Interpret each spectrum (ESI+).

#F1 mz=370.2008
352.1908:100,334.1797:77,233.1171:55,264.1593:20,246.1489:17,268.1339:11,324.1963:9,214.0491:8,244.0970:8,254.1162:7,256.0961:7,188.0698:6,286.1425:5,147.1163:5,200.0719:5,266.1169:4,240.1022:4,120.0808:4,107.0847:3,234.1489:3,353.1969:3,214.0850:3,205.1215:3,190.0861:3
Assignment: Ion formula C22H28NO4+; adduct and structure open. Estimated probability 1.00. Retention 11.0 min.
Peak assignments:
- m/z 147.1163 C11H15+
- m/z 188.0698 C11H10NO2+ (C11H18O2 lost)
- m/z 214.0491 C12H8NO3+ (C10H20O lost)
- m/z 233.1171 C14H17O3+ (C8H11NO lost)
- m/z 240.1022 C15H14NO2+ (C7H14O2 lost)
- m/z 244.0970 C14H14NO3+ (C8H14O lost)
- m/z 246.1489 C15H20NO2+ (C7H8O2 lost)
- m/z 254.1162 C16H16NO2+ (C6H12O2 lost)
- m/z 256.0961 C15H14NO3+ (C7H14O lost)
- m/z 264.1593 C15H22NO3+ (C7H6O lost)
- m/z 266.1169 C17H16NO2+ (C5H12O2 lost)
- m/z 268.1339 C17H18NO2+ (C5H10O2 lost)
- m/z 286.1425 C17H20NO3+ (C5H8O lost)
- m/z 324.1963 C21H26NO2+ (CH2O2 lost)
- m/z 334.1797 C22H24NO2+ (2 H2O lost)
- m/z 352.1908 C22H26NO3+ (H2O lost)

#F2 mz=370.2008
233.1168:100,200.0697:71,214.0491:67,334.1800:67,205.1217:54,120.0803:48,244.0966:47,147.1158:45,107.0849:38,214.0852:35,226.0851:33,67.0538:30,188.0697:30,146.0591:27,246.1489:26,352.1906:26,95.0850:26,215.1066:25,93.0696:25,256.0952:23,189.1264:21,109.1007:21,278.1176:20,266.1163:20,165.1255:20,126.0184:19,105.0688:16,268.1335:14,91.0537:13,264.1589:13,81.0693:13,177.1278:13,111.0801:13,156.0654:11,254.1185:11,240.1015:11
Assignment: Ion formula C22H28NO4+; adduct and structure open. Estimated probability 0.94. Retention 11.0 min.
Peak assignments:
- m/z 67.0538 C5H7+
- m/z 81.0693 C6H9+
- m/z 91.0537 C7H7+
- m/z 93.0696 C7H9+
- m/z 95.0850 C7H11+
- m/z 105.0688 C8H9+
- m/z 107.0849 C8H11+
- m/z 109.1007 C8H13+
- m/z 111.0801 C7H11O+
- m/z 120.0803 C8H10N+
- m/z 126.0184 C5H4NO3+
- m/z 146.0591 C9H8NO+
- m/z 147.1158 C11H15+
- m/z 156.0654 C7H10NO3+
- m/z 177.1278 C12H17O+ (C10H11NO3 lost)
- m/z 188.0697 C11H10NO2+ (C11H18O2 lost)
- m/z 189.1264 C13H17O+ (C9H11NO3 lost)
- m/z 200.0697 C12H10NO2+ (C10H18O2 lost)
- m/z 205.1217 C13H17O2+ (C9H11NO2 lost)
- m/z 214.0491 C12H8NO3+ (C10H20O lost)
- m/z 214.0852 C13H12NO2+ (C9H16O2 lost)
- m/z 215.1066 C14H15O2+ (C8H13NO2 lost)
- m/z 226.0851 C14H12NO2+ (C8H16O2 lost)
- m/z 233.1168 C14H17O3+ (C8H11NO lost)
- m/z 240.1015 C15H14NO2+ (C7H14O2 lost)
- m/z 244.0966 C14H14NO3+ (C8H14O lost)
- m/z 246.1489 C15H20NO2+ (C7H8O2 lost)
- m/z 254.1185 C16H16NO2+ (C6H12O2 lost)
- m/z 256.0952 C15H14NO3+ (C7H14O lost)
- m/z 264.1589 C15H22NO3+ (C7H6O lost)
- m/z 266.1163 C17H16NO2+ (C5H12O2 lost)
- m/z 268.1335 C17H18NO2+ (C5H10O2 lost)
- m/z 334.1800 C22H24NO2+ (2 H2O lost)
- m/z 352.1906 C22H26NO3+ (H2O lost)

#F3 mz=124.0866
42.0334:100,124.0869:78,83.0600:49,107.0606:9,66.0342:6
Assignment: Ion formula C6H10N3+; adduct and structure open. Estimated probability 1.00. Retention 11.1 min.
Peak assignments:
- m/z 42.0334 C2H4N+ (C4H6N2 lost)
- m/z 66.0342 C4H4N+ (C2H6N2 lost)
- m/z 83.0600 C4H7N2+ (C2H3N lost)
- m/z 107.0606 C6H7N2+ (NH3 lost)
- m/z 124.0869 precursor

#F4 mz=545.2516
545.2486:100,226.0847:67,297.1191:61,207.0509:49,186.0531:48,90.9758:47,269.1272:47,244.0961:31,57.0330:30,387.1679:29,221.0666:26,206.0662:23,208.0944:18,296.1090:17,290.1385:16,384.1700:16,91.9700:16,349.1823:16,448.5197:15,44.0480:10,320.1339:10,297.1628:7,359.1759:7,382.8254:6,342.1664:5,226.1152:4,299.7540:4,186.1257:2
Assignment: Unassigned. Retention 11.1 min.

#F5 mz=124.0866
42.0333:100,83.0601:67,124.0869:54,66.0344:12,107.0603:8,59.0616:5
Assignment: Ion formula C6H10N3+; adduct and structure open. Estimated probability 1.00. Retention 11.1 min.
Peak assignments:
- m/z 42.0333 C2H4N+ (C4H6N2 lost)
- m/z 66.0344 C4H4N+ (C2H6N2 lost)
- m/z 83.0601 C4H7N2+ (C2H3N lost)
- m/z 107.0603 C6H7N2+ (NH3 lost)
- m/z 124.0869 precursor

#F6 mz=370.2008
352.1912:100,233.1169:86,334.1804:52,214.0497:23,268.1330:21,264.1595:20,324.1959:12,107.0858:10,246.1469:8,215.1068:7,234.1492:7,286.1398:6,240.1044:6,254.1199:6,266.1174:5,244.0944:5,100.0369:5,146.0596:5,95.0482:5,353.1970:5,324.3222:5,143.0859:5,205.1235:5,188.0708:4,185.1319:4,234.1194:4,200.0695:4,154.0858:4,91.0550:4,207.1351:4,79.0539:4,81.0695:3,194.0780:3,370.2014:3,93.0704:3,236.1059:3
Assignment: Ion formula C22H28NO4+; adduct and structure open. Estimated probability 1.00. Retention 11.1 min.
Peak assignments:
- m/z 95.0482 C6H7O+
- m/z 107.0858 C8H11+
- m/z 143.0859 C11H11+
- m/z 146.0596 C9H8NO+
- m/z 185.1319 C14H17+ (C8H11NO4 lost)
- m/z 188.0708 C11H10NO2+ (C11H18O2 lost)
- m/z 214.0497 C12H8NO3+ (C10H20O lost)
- m/z 215.1068 C14H15O2+ (C8H13NO2 lost)
- m/z 233.1169 C14H17O3+ (C8H11NO lost)
- m/z 234.1492 C14H20NO2+ (C8H8O2 lost)
- m/z 246.1469 C15H20NO2+ (C7H8O2 lost)
- m/z 264.1595 C15H22NO3+ (C7H6O lost)
- m/z 266.1174 C17H16NO2+ (C5H12O2 lost)
- m/z 268.1330 C17H18NO2+ (C5H10O2 lost)
- m/z 324.1959 C21H26NO2+ (CH2O2 lost)
- m/z 334.1804 C22H24NO2+ (2 H2O lost)
- m/z 352.1912 C22H26NO3+ (H2O lost)
- m/z 370.2014 precursor

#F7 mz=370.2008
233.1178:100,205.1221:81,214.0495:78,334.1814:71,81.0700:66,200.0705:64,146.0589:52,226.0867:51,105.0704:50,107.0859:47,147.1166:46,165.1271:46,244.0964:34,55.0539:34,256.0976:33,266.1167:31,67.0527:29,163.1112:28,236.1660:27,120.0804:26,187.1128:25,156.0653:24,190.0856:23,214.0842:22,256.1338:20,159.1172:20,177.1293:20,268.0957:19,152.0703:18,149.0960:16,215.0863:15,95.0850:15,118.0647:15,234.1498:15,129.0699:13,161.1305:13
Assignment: Ion formula C22H28NO4+; adduct and structure open. Estimated probability 0.94. Retention 11.1 min.
Peak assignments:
- m/z 55.0539 C4H7+
- m/z 81.0700 C6H9+
- m/z 95.0850 C7H11+
- m/z 105.0704 C8H9+
- m/z 107.0859 C8H11+
- m/z 118.0647 C8H8N+
- m/z 120.0804 C8H10N+
- m/z 129.0699 C10H9+
- m/z 146.0589 C9H8NO+
- m/z 147.1166 C11H15+
- m/z 149.0960 C10H13O+
- m/z 152.0703 C8H10NO2+
- m/z 156.0653 C7H10NO3+
- m/z 159.1172 C12H15+
- m/z 163.1112 C11H15O+
- m/z 165.1271 C11H17O+
- m/z 190.0856 C11H12NO2+ (C11H16O2 lost)
- m/z 200.0705 C12H10NO2+ (C10H18O2 lost)
- m/z 205.1221 C13H17O2+ (C9H11NO2 lost)
- m/z 214.0495 C12H8NO3+ (C10H20O lost)
- m/z 226.0867 C14H12NO2+ (C8H16O2 lost)
- m/z 233.1178 C14H17O3+ (C8H11NO lost)
- m/z 234.1498 C14H20NO2+ (C8H8O2 lost)
- m/z 244.0964 C14H14NO3+ (C8H14O lost)
- m/z 256.0976 C15H14NO3+ (C7H14O lost)
- m/z 256.1338 C16H18NO2+ (C6H10O2 lost)
- m/z 266.1167 C17H16NO2+ (C5H12O2 lost)
- m/z 268.0957 C16H14NO3+ (C6H14O lost)
- m/z 334.1814 C22H24NO2+ (2 H2O lost)

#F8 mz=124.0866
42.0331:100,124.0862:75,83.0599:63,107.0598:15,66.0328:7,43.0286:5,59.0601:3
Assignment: Ion formula C6H10N3+; adduct and structure open. Estimated probability 1.00. Retention 11.1 min.
Peak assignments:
- m/z 42.0331 C2H4N+ (C4H6N2 lost)
- m/z 66.0328 C4H4N+ (C2H6N2 lost)
- m/z 83.0599 C4H7N2+ (C2H3N lost)
- m/z 107.0598 C6H7N2+ (NH3 lost)
- m/z 124.0862 precursor

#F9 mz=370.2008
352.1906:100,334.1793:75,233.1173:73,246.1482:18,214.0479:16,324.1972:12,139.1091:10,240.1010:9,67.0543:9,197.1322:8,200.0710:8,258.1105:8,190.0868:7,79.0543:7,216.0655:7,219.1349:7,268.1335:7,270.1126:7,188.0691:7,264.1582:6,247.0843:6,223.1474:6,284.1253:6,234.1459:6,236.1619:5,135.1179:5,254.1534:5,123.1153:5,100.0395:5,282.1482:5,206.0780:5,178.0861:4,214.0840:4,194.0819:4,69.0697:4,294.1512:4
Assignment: Ion formula C22H28NO4+; adduct and structure open. Estimated probability 1.00. Retention 11.1 min.
Peak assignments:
- m/z 67.0543 C5H7+
- m/z 69.0697 C5H9+
- m/z 79.0543 C6H7+
- m/z 100.0395 C4H6NO2+
- m/z 178.0861 C10H12NO2+ (C12H16O2 lost)
- m/z 188.0691 C11H10NO2+ (C11H18O2 lost)
- m/z 190.0868 C11H12NO2+ (C11H16O2 lost)
- m/z 194.0819 C10H12NO3+ (C12H16O lost)
- m/z 197.1322 C15H17+ (C7H11NO4 lost)
- m/z 200.0710 C12H10NO2+ (C10H18O2 lost)
- m/z 216.0655 C12H10NO3+ (C10H18O lost)
- m/z 223.1474 C17H19+ (C5H9NO4 lost)
- m/z 233.1173 C14H17O3+ (C8H11NO lost)
- m/z 240.1010 C15H14NO2+ (C7H14O2 lost)
- m/z 246.1482 C15H20NO2+ (C7H8O2 lost)
- m/z 254.1534 C17H20NO+ (C5H8O3 lost)
- m/z 258.1105 C15H16NO3+ (C7H12O lost)
- m/z 264.1582 C15H22NO3+ (C7H6O lost)
- m/z 268.1335 C17H18NO2+ (C5H10O2 lost)
- m/z 270.1126 C16H16NO3+ (C6H12O lost)
- m/z 282.1482 C18H20NO2+ (C4H8O2 lost)
- m/z 324.1972 C21H26NO2+ (CH2O2 lost)
- m/z 334.1793 C22H24NO2+ (2 H2O lost)
- m/z 352.1906 C22H26NO3+ (H2O lost)

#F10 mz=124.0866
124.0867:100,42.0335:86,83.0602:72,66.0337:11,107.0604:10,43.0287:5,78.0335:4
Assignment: Ion formula C6H10N3+; adduct and structure open. Estimated probability 1.00. Retention 11.1 min.
Peak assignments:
- m/z 42.0335 C2H4N+ (C4H6N2 lost)
- m/z 66.0337 C4H4N+ (C2H6N2 lost)
- m/z 78.0335 C5H4N+ (CH6N2 lost)
- m/z 83.0602 C4H7N2+ (C2H3N lost)
- m/z 107.0604 C6H7N2+ (NH3 lost)
- m/z 124.0867 precursor

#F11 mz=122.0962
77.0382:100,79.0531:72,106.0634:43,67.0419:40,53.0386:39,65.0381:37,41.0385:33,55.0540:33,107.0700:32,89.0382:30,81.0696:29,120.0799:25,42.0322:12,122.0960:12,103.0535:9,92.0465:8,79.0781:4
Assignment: Ion C8H12N+, likely [M+H]+ of C8H11N; structure open. Likely class: Pyridines and derivatives. Estimated probability 0.96. Retention 11.1 min.
Ranked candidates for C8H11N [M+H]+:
- 0.28 2,4,6-Trimethylpyridine, Cc1cc(C)nc(C)c1
- 0.06 2,3,6-trimethylpyridine, Cc1ccc(C)c(C)n1
- 0.04 2,3,5-Trimethylpyridine, Cc1cnc(C)c(C)c1
- 0.62 not listed
Peak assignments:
- m/z 41.0385 C3H5+ (C5H7N lost)
- m/z 53.0386 C4H5+ (C4H7N lost)
- m/z 55.0540 C4H7+ (C4H5N lost)
- m/z 65.0381 C5H5+ (C3H7N lost)
- m/z 77.0382 C6H5+ (C2H7N lost)
- m/z 79.0531 C6H7+ (C2H5N lost)
- m/z 81.0696 C6H9+ (C2H3N lost)
- m/z 122.0960 precursor

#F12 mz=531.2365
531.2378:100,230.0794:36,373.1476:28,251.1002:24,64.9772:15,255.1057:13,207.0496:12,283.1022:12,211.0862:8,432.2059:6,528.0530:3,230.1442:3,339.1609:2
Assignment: No annotation. Retention 11.1 min.

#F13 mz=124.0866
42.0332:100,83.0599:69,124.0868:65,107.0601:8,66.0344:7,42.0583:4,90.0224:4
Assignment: Ion formula C6H10N3+; adduct and structure open. Estimated probability 1.00. Retention 11.2 min.
Peak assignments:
- m/z 42.0332 C2H4N+ (C4H6N2 lost)
- m/z 66.0344 C4H4N+ (C2H6N2 lost)
- m/z 83.0599 C4H7N2+ (C2H3N lost)
- m/z 107.0601 C6H7N2+ (NH3 lost)
- m/z 124.0868 precursor

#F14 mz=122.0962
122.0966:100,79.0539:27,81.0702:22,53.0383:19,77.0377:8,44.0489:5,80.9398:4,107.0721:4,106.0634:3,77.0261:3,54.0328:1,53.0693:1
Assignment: Ion formula C8H12N+; adduct and structure open. Likely class: Pyridines and derivatives. Estimated probability 1.00. Retention 11.2 min.
Peak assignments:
- m/z 44.0489 C2H6N+ (C6H6 lost)
- m/z 53.0383 C4H5+ (C4H7N lost)
- m/z 54.0328 C3H4N+ (C5H8 lost)
- m/z 77.0377 C6H5+ (C2H7N lost)
- m/z 79.0539 C6H7+ (C2H5N lost)
- m/z 81.0702 C6H9+ (C2H3N lost)
- m/z 107.0721 C7H9N+•
- m/z 122.0966 precursor

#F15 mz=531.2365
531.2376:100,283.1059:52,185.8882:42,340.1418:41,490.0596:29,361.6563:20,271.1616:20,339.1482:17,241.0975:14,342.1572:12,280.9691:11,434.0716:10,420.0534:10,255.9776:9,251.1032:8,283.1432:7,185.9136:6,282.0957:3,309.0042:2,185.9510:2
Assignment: Unknown. Retention 11.2 min.

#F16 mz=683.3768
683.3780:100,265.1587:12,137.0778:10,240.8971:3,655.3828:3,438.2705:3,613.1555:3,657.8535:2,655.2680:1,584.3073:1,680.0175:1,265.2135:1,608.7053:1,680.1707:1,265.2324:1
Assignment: Unassigned. Retention 11.2 min.

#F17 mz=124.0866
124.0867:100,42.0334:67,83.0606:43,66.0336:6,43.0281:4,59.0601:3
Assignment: Ion formula C6H10N3+; adduct and structure open. Estimated probability 0.98. Retention 11.2 min.
Peak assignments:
- m/z 42.0334 C2H4N+ (C4H6N2 lost)
- m/z 59.0601 C2H7N2+ (C4H3N lost)
- m/z 66.0336 C4H4N+ (C2H6N2 lost)
- m/z 83.0606 C4H7N2+ (C2H3N lost)
- m/z 124.0867 precursor

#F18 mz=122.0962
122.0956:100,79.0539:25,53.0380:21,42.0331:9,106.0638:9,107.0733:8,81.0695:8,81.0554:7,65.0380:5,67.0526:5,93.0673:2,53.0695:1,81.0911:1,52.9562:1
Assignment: Ion formula C8H12N+; adduct and structure open. Likely class: Pyridines and derivatives. Estimated probability 1.00. Retention 11.2 min.
Peak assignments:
- m/z 42.0331 C2H4N+ (C6H8 lost)
- m/z 53.0380 C4H5+ (C4H7N lost)
- m/z 65.0380 C5H5+ (C3H7N lost)
- m/z 79.0539 C6H7+ (C2H5N lost)
- m/z 81.0695 C6H9+ (C2H3N lost)
- m/z 106.0638 C7H8N+ (CH4 lost)
- m/z 107.0733 C7H9N+•
- m/z 122.0956 precursor

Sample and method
Sample origin: Aspergillus section Flavi
Instrument: Agilent Quadrupole Time-of-Flight LC/MS
Run details: extract: isopropanol:ethyl acetate (1:3) with 1% formic acid; medium: Czapek yeast agar (CYA); time: 7 days; material: agar culture plugs
Dataset: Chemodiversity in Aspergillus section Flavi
